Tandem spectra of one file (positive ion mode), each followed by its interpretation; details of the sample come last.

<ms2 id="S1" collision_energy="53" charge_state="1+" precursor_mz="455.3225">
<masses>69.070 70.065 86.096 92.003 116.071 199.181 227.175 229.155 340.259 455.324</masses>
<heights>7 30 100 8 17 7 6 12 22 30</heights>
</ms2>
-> Likely formula C23H42N4O5 ([M+H]+, ion C23H43N4O5+). Confidence 0.94. Retention time: 6.9 min.
Peak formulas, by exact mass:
  m/z 455.324 C23H43N4O5+ (precursor)
  m/z 340.259 C18H34N3O3+
  m/z 229.155 C11H21N2O3+
  m/z 227.175 C12H23N2O2+
  m/z 199.181 C11H23N2O+
  m/z 116.071 C5H10NO2+
  m/z 86.096 C5H12N+
  m/z 70.065 C4H8N+
  m/z 69.070 C5H9+

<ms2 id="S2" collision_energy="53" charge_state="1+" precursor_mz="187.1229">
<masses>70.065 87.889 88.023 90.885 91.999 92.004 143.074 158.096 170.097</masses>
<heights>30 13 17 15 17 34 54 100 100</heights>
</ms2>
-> Likely formula C12H14N2 ([M+H]+, ion C12H15N2+). Confidence 0.97. Retention time: 7.0 min.
Ranked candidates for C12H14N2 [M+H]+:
  Tetrahydroharman, CC1NCCc2c1[nH]c1ccccc21 0.25
  other 0.75
Peak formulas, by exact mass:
  m/z 170.097 C12H12N+ (NH3 lost)
  m/z 158.096 C11H12N+ (CH3N lost)
  m/z 143.074 C10H9N+•
  m/z 70.065 C4H8N+

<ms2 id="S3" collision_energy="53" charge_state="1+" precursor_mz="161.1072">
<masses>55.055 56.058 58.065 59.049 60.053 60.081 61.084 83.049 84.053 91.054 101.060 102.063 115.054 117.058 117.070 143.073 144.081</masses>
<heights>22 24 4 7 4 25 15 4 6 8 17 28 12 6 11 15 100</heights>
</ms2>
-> The ion is C10H13N2+. Likely class: Indoles and derivatives. Confidence 1.00. Retention time: 7.3 min.
Ranked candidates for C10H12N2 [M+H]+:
  Tryptamine, NCCc1c[nH]c2ccccc12 0.07
  Anatabine, C1=CCC(c2cccnc2)NC1 0.05
  other 0.88
Peak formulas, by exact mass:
  m/z 144.081 C10H10N+ (NH3 lost)
  m/z 143.073 C10H9N+•
  m/z 117.070 C9H9+ (CH4N2 lost)
  m/z 115.054 C9H7+ (CH6N2 lost)
  m/z 91.054 C7H7+ (C3H6N2 lost)
  m/z 55.055 C4H7+

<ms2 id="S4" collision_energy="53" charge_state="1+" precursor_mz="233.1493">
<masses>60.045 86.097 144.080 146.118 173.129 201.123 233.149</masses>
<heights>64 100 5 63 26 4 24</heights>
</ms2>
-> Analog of Serylleucine (CC(C)CC(NC(=O)C(N)CO)C(=O)O); mass difference +14.0157, +CH2. Ion C10H21N2O4+, neutral C10H20N2O4. Reads as one more CH2 (methylated form or homolog). The formula is firmer than the structure. Retention time: 7.7 min.
Peak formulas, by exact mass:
  m/z 233.149 C10H21N2O4+ (precursor)
  m/z 201.123 C9H17N2O3+ (CH4O lost)
  m/z 173.129 C8H17N2O2+ (C2H4O2 lost)
  m/z 146.118 C7H16NO2+ (C3H5NO2 lost)
  m/z 144.080 C10H10N+ (H11NO4 lost)
  m/z 86.097 C5H12N+
  m/z 60.045 C2H6NO+

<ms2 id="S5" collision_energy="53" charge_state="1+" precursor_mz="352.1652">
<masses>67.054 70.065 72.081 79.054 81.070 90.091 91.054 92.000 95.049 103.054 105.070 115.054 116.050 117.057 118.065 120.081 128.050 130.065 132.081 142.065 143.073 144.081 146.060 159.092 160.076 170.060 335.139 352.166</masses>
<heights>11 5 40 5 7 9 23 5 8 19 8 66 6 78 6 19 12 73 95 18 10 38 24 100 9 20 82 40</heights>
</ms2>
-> Tentative: Trp-Phe (C20H21N3O3, [M+H]+), NC(Cc1c[nH]c2ccccc12)C(=O)NC(Cc1ccccc1)C(=O)O, or a close isomer. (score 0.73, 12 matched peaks). Retention time: 7.9 min.
Peak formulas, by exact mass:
  m/z 352.166 C20H22N3O3+ (precursor)
  m/z 335.139 C20H19N2O3+ (NH3 lost)
  m/z 170.060 C11H8NO+
  m/z 160.076 C10H10NO+
  m/z 159.092 C10H11N2+
  m/z 146.060 C9H8NO+
  m/z 144.081 C10H10N+
  m/z 142.065 C10H8N+
  m/z 132.081 C9H10N+
  m/z 130.065 C9H8N+
  m/z 120.081 C8H10N+
  m/z 118.065 C8H8N+
  m/z 117.057 C8H7N+•
  m/z 115.054 C9H7+
  m/z 103.054 C8H7+

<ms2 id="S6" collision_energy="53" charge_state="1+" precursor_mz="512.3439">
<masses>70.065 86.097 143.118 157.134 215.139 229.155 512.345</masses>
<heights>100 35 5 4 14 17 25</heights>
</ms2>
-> The ion is C25H46N5O6+. Likely class: Polypeptides. Confidence 0.99. Retention time: 8.0 min.
Peak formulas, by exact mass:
  m/z 512.345 C25H46N5O6+ (precursor)
  m/z 229.155 C11H21N2O3+
  m/z 215.139 C10H19N2O3+
  m/z 157.134 C8H17N2O+
  m/z 143.118 C7H15N2O+
  m/z 86.097 C5H12N+
  m/z 70.065 C4H8N+

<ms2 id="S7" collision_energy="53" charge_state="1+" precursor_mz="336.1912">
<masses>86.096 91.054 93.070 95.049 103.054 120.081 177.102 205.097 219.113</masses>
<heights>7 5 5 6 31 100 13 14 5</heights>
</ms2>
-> Likely formula C17H25N3O4 ([M+H]+, ion C17H26N3O4+). Likely class: Polypeptides. Confidence 0.97. Retention time: 8.2 min.
Ranked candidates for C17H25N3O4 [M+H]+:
  Phe-Gly-Leu, CC(C)CC(NC(=O)CNC(=O)C(N)Cc1ccccc1)C(=O)O 0.46
  Phe-Gly-Ile, CCC(C)C(NC(=O)CNC(=O)C(N)Cc1ccccc1)C(=O)O 0.05
  other 0.49
Peak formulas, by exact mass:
  m/z 219.113 C12H15N2O2+
  m/z 205.097 C11H13N2O2+
  m/z 177.102 C10H13N2O+
  m/z 120.081 C8H10N+
  m/z 103.054 C8H7+
  m/z 95.049 C6H7O+
  m/z 93.070 C7H9+
  m/z 91.054 C7H7+
  m/z 86.096 C5H12N+

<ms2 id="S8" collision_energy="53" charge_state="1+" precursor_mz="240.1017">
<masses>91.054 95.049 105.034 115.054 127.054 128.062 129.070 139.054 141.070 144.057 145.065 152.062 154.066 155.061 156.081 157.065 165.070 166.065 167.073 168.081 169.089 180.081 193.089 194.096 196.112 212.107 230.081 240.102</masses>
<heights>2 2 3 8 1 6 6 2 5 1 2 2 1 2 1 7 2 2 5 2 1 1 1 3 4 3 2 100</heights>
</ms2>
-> The ion is C15H14NO2+. Confidence 0.92. Retention time: 8.5 min.
Peak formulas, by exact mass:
  m/z 240.102 C15H14NO2+ (precursor)
  m/z 212.107 C14H14NO+ (CO lost)
  m/z 196.112 C14H14N+ (CO2 lost)
  m/z 194.096 C14H12N+ (CH2O2 lost)
  m/z 193.089 C14H11N+•
  m/z 180.081 C13H10N+ (C2H4O2 lost)
  m/z 169.089 C12H11N+•
  m/z 168.081 C12H10N+ (C3H4O2 lost)
  m/z 167.073 C12H9N+•
  m/z 166.065 C12H8N+ (C3H6O2 lost)
  m/z 165.070 C13H9+ (C2H5NO2 lost)
  m/z 157.065 C11H9O+ (C4H5NO lost)
  m/z 156.081 C11H10N+ (C4H4O2 lost)
  m/z 154.066 C11H8N+ (C4H6O2 lost)
  m/z 152.062 C12H8+•
  m/z 145.065 C10H9O+ (C5H5NO lost)
  m/z 144.057 C10H8O+•
  m/z 141.070 C11H9+ (C4H5NO2 lost)
  m/z 139.054 C11H7+
  m/z 129.070 C10H9+
  m/z 128.062 C10H8+•
  m/z 127.054 C10H7+
  m/z 115.054 C9H7+
  m/z 105.034 C7H5O+
  m/z 95.049 C6H7O+
  m/z 91.054 C7H7+

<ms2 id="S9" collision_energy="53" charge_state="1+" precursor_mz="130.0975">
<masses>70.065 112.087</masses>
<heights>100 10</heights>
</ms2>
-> Likely formula C5H11N3O ([M+H]+, ion C5H12N3O+). Confidence 0.88. Retention time: 8.5 min.
Ranked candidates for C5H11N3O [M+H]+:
  4-guanidinobutanal, N=C(N)NCCCC=O 0.30
  2-hydroxypyrrolidine-1-carboximidamide, N=C(N)N1CCCC1O 0.15
  other 0.55
Peak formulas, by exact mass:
  m/z 112.087 C5H10N3+ (H2O lost)
  m/z 70.065 C4H8N+ (CH4N2O lost)

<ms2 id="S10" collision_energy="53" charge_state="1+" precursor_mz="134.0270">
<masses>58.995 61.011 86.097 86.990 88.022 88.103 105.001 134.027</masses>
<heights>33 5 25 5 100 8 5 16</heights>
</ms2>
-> Level 3: C4H7NO2S | [M+H]+ | Thiazolidine-4-carboxylic acid or isomer | O=C(O)C1CSCN1. Belongs to Organic acids and derivatives > Carboxylic acids and derivatives. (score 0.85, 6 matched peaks). Retention time: 8.5 min.
Peak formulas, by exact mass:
  m/z 134.027 C4H8NO2S+ (precursor)
  m/z 105.001 C3H5O2S+ (CH3N lost)
  m/z 88.022 C3H6NS+ (CH2O2 lost)
  m/z 86.990 C3H3OS+ (CH5NO lost)
  m/z 61.011 C2H5S+ (C2H3NO2 lost)
  m/z 58.995 C2H3S+ (C2H5NO2 lost)

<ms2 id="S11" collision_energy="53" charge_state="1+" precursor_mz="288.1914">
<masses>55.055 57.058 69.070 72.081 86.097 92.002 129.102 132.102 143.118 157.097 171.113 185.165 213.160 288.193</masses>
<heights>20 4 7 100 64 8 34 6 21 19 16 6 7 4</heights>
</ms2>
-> Likely formula C13H25N3O4 ([M+H]+, ion C13H26N3O4+). Confidence 0.96. Retention time: 8.5 min.
Ranked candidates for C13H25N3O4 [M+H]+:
  Val-Gly-Ile, CCC(C)C(NC(=O)CNC(=O)C(N)C(C)C)C(=O)O 0.36
  Val-Gly-Leu, CC(C)CC(NC(=O)CNC(=O)C(N)C(C)C)C(=O)O 0.09
  other 0.55
Peak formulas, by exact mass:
  m/z 288.193 C13H26N3O4+ (precursor)
  m/z 213.160 C11H21N2O2+ (C2H5NO2 lost)
  m/z 185.165 C10H21N2O+
  m/z 171.113 C8H15N2O2+
  m/z 157.097 C7H13N2O2+
  m/z 143.118 C7H15N2O+
  m/z 132.102 C6H14NO2+
  m/z 129.102 C6H13N2O+
  m/z 86.097 C5H12N+
  m/z 72.081 C4H10N+
  m/z 69.070 C5H9+
  m/z 55.055 C4H7+

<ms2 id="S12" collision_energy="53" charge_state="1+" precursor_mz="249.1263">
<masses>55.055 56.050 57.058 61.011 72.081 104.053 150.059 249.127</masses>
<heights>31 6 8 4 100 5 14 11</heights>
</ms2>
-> Level 2: C10H20N2O3S | [M+H]+ | CSCCC(NC(=O)C(N)C(C)C)C(=O)O. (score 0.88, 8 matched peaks). Retention time: 8.5 min.
Peak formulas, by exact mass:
  m/z 249.127 C10H21N2O3S+ (precursor)
  m/z 150.059 C5H12NO2S+ (C5H9NO lost)
  m/z 104.053 C4H10NS+
  m/z 72.081 C4H10N+ valine immonium
  m/z 56.050 C3H6N+
  m/z 55.055 C4H7+

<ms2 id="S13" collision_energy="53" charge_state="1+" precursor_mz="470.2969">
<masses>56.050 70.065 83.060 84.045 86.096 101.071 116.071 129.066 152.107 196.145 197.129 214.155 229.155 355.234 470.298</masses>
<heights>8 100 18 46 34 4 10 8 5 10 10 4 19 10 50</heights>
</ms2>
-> Likely formula C22H39N5O6 ([M+H]+, ion C22H40N5O6+). Confidence 0.99. Retention time: 8.7 min.
Ranked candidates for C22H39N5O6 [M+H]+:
  Gln-Leu-Leu-Pro, CC(C)CC(NC(=O)C(N)CCC(N)=O)C(=O)NC(CC(C)C)C(=O)N1CCCC1C(=O)O 0.23
  other 0.77
Peak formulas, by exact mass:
  m/z 470.298 C22H40N5O6+ (precursor)
  m/z 355.234 C17H31N4O4+
  m/z 229.155 C11H21N2O3+
  m/z 214.155 C10H20N3O2+
  m/z 197.129 C10H17N2O2+
  m/z 196.145 C10H18N3O+
  m/z 152.107 C9H14NO+
  m/z 129.066 C5H9N2O2+
  m/z 116.071 C5H10NO2+
  m/z 101.071 C4H9N2O+
  m/z 86.096 C5H12N+
  m/z 84.045 C4H6NO+
  m/z 83.060 C4H7N2+
  m/z 70.065 C4H8N+
  m/z 56.050 C3H6N+

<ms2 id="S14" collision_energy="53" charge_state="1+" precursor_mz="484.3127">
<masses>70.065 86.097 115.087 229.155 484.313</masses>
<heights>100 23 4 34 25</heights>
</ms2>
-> The ion is C23H42N5O6+. Likely class: Polypeptides. Confidence 1.00. Retention time: 8.7 min.
Peak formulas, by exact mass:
  m/z 484.313 C23H42N5O6+ (precursor)
  m/z 229.155 C11H21N2O3+
  m/z 115.087 C5H11N2O+
  m/z 86.097 C5H12N+
  m/z 70.065 C4H8N+

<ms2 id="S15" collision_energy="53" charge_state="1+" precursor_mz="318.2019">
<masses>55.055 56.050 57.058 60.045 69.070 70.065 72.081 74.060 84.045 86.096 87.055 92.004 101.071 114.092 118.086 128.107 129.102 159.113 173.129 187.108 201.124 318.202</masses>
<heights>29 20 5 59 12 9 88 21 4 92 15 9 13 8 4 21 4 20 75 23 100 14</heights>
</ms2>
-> Likely formula C14H27N3O5 ([M+H]+, ion C14H28N3O5+). Confidence 0.94. Retention time: 8.7 min.
Peak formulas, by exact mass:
  m/z 318.202 C14H28N3O5+ (precursor)
  m/z 201.124 C9H17N2O3+
  m/z 187.108 C8H15N2O3+
  m/z 173.129 C8H17N2O2+
  m/z 159.113 C7H15N2O2+
  m/z 129.102 C6H13N2O+
  m/z 128.107 C7H14NO+
  m/z 118.086 C5H12NO2+
  m/z 114.092 C6H12NO+
  m/z 101.071 C4H9N2O+
  m/z 87.055 C3H7N2O+
  m/z 86.096 C5H12N+
  m/z 84.045 C4H6NO+
  m/z 74.060 C3H8NO+
  m/z 72.081 C4H10N+
  m/z 70.065 C4H8N+
  m/z 69.070 C5H9+
  m/z 60.045 C2H6NO+
  m/z 56.050 C3H6N+
  m/z 55.055 C4H7+

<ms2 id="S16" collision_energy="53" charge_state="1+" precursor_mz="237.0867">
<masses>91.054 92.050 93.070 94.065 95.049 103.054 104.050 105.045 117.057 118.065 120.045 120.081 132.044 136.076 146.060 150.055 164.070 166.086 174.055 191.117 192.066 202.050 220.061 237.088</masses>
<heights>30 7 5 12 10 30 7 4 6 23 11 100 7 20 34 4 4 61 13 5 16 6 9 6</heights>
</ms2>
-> Likely formula C11H12N2O4 ([M+H]+, ion C11H13N2O4+). Confidence 0.90. Retention time: 8.8 min.
Ranked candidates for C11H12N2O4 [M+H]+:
  Formylkynurenine, NC(CC(=O)c1ccccc1NC=O)C(=O)O 0.11
  other 0.89
Peak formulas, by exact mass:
  m/z 237.088 C11H13N2O4+ (precursor)
  m/z 220.061 C11H10NO4+ (NH3 lost)
  m/z 202.050 C11H8NO3+ (H2O + NH3 lost)
  m/z 192.066 C10H10NO3+ (CH3NO lost)
  m/z 174.055 C10H8NO2+ (CH5NO2 lost)
  m/z 166.086 C9H12NO2+ (C2HNO2 lost)
  m/z 164.070 C9H10NO2+ (C2H3NO2 lost)
  m/z 150.055 C8H8NO2+ (C3H5NO2 lost)
  m/z 146.060 C9H8NO+ (C2H5NO3 lost)
  m/z 136.076 C8H10NO+
  m/z 132.044 C8H6NO+
  m/z 120.081 C8H10N+
  m/z 120.045 C7H6NO+
  m/z 118.065 C8H8N+
  m/z 105.045 C6H5N2+
  m/z 104.050 C7H6N+
  m/z 103.054 C8H7+
  m/z 95.049 C6H7O+
  m/z 94.065 C6H8N+
  m/z 93.070 C7H9+
  m/z 92.050 C6H6N+
  m/z 91.054 C7H7+

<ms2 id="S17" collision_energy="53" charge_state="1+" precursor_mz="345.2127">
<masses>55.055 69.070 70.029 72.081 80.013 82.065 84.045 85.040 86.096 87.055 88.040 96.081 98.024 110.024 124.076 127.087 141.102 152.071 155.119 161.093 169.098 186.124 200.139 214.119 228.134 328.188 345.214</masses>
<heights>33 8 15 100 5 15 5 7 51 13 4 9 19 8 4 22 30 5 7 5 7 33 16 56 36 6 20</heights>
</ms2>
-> Likely formula C15H28N4O5 ([M+H]+, ion C15H29N4O5+). Confidence 0.98. Retention time: 8.8 min.
Ranked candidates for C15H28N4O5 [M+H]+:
  Asn-Val-Ile, CCC(C)C(NC(=O)C(NC(=O)C(N)CC(N)=O)C(C)C)C(=O)O 0.11
  Asn-Val-Leu, CC(C)CC(NC(=O)C(NC(=O)C(N)CC(N)=O)C(C)C)C(=O)O 0.05
  other 0.84
Peak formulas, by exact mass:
  m/z 345.214 C15H29N4O5+ (precursor)
  m/z 328.188 C15H26N3O5+ (NH3 lost)
  m/z 228.134 C10H18N3O3+
  m/z 214.119 C9H16N3O3+
  m/z 200.139 C9H18N3O2+
  m/z 186.124 C8H16N3O2+
  m/z 169.098 C8H13N2O2+
  m/z 161.093 C6H13N2O3+
  m/z 155.119 C8H15N2O+
  m/z 152.071 C8H10NO2+
  m/z 141.102 C7H13N2O+
  m/z 127.087 C6H11N2O+
  m/z 124.076 C7H10NO+
  m/z 110.024 C5H4NO2+
  m/z 98.024 C4H4NO2+
  m/z 96.081 C6H10N+
  m/z 88.040 C3H6NO2+
  m/z 87.055 C3H7N2O+
  m/z 86.096 C5H12N+
  m/z 85.040 C3H5N2O+
  m/z 84.045 C4H6NO+
  m/z 82.065 C5H8N+
  m/z 80.013 C4H2NO+
  m/z 72.081 C4H10N+
  m/z 70.029 C3H4NO+
  m/z 69.070 C5H9+
  m/z 55.055 C4H7+

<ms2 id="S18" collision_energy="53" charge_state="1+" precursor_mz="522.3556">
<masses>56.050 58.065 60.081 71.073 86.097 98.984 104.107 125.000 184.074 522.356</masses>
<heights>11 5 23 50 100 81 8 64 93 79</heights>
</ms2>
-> LPC 18:1, C26H52NO7P, [M+H]+; lysophosphatidylcholine by its class-specific fragments. Retention time: 8.9 min.
Peak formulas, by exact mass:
  m/z 522.356 C26H53NO7P+ (precursor)
  m/z 184.074 C5H15NO4P+
  m/z 125.000 C2H6O4P+
  m/z 104.107 C5H14NO+
  m/z 98.984 H4O4P+
  m/z 86.097 C5H12N+
  m/z 60.081 C3H10N+
  m/z 58.065 C3H8N+
  m/z 56.050 C3H6N+

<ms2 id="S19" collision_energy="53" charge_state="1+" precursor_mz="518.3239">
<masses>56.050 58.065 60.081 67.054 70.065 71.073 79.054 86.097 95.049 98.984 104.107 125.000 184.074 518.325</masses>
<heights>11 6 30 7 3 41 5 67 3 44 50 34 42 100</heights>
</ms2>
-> The ion is C26H49NO7P+. Likely class: Glycerophospholipids. Confidence 0.99. Retention time: 9.1 min.
Peak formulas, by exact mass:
  m/z 518.325 C26H49NO7P+ (precursor)
  m/z 184.074 C5H15NO4P+
  m/z 125.000 C2H6O4P+
  m/z 104.107 C5H14NO+
  m/z 98.984 H4O4P+
  m/z 95.049 C6H7O+
  m/z 86.097 C5H12N+
  m/z 79.054 C6H7+
  m/z 70.065 C4H8N+
  m/z 67.054 C5H7+
  m/z 60.081 C3H10N+
  m/z 58.065 C3H8N+
  m/z 56.050 C3H6N+

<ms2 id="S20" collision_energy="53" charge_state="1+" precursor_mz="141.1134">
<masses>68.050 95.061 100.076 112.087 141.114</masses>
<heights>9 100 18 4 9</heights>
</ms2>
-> Likely formula C6H12N4 ([M+H]+, ion C6H13N4+). Confidence 0.98. Retention time: 9.2 min.
Ranked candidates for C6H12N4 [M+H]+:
  Methenamine, C1N2CN3CN1CN(C2)C3 0.49
  1,3,5-triazatricyclo[3.3.1.03,7]nonan-7-amine, NC12CN3CN(CN1C3)C2 0.12
  1,2,3,4,5,6,7,8-octahydropyrazino[2,3-b]pyrazine, C1CNC2=C(N1)NCCN2 0.04
  other 0.35
Peak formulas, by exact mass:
  m/z 141.114 C6H13N4+ (precursor)
  m/z 112.087 C5H10N3+ (CH3N lost)
  m/z 95.061 C5H7N2+ (CH6N2 lost)
  m/z 68.050 C4H6N+ (C2H7N3 lost)

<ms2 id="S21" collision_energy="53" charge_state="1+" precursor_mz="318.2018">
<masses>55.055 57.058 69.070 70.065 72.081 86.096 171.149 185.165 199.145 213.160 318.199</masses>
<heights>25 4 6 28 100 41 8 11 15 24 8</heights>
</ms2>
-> Likely formula C14H27N3O5 ([M+H]+, ion C14H28N3O5+). Confidence 0.95. Retention time: 9.3 min.
Ranked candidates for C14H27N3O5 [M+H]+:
  Val-Ile-Ser, CCC(C)C(NC(=O)C(N)C(C)C)C(=O)NC(CO)C(=O)O 0.13
  Val-Leu-Ser, CC(C)CC(NC(=O)C(N)C(C)C)C(=O)NC(CO)C(=O)O 0.06
  Ile-Val-Ser, CCC(C)C(N)C(=O)NC(C(=O)NC(CO)C(=O)O)C(C)C 0.06
  Leu-Val-Ser, CC(C)CC(N)C(=O)NC(C(=O)NC(CO)C(=O)O)C(C)C 0.03
  other 0.72
Peak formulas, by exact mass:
  m/z 318.199 C14H28N3O5+ (precursor)
  m/z 213.160 C11H21N2O2+
  m/z 199.145 C10H19N2O2+
  m/z 185.165 C10H21N2O+
  m/z 171.149 C9H19N2O+
  m/z 86.096 C5H12N+
  m/z 72.081 C4H10N+
  m/z 70.065 C4H8N+
  m/z 69.070 C5H9+
  m/z 55.055 C4H7+

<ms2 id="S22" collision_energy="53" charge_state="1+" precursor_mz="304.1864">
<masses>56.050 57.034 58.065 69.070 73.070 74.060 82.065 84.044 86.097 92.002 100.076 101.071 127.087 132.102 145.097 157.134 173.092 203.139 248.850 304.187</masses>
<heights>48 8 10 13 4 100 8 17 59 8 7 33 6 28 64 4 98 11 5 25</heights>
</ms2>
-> Likely formula C13H25N3O5 ([M+H]+, ion C13H26N3O5+). Likely class: Polypeptides. Confidence 0.97. Retention time: 9.4 min.
Ranked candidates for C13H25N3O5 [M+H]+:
  Thr-Ala-Ile, CCC(C)C(NC(=O)C(C)NC(=O)C(N)C(C)O)C(=O)O 0.26
  Thr-Ala-Leu, CC(C)CC(NC(=O)C(C)NC(=O)C(N)C(C)O)C(=O)O 0.09
  other 0.65
Peak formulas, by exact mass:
  m/z 304.187 C13H26N3O5+ (precursor)
  m/z 203.139 C9H19N2O3+
  m/z 173.092 C7H13N2O3+
  m/z 157.134 C8H17N2O+
  m/z 145.097 C6H13N2O2+
  m/z 132.102 C6H14NO2+
  m/z 127.087 C6H11N2O+
  m/z 101.071 C4H9N2O+
  m/z 100.076 C5H10NO+
  m/z 86.097 C5H12N+
  m/z 84.044 C4H6NO+
  m/z 82.065 C5H8N+
  m/z 74.060 C3H8NO+
  m/z 69.070 C5H9+
  m/z 58.065 C3H8N+
  m/z 57.034 C3H5O+
  m/z 56.050 C3H6N+

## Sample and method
Sample origin: Mus musculus
MS platform: Thermo Q Exactive Orbitrap
Sample metadata: material: duodenum intestinal content; chromatography: HILIC; Merck SeQuant ZIC-HILIC (150 x 2.1 mm, 5 µm)
Data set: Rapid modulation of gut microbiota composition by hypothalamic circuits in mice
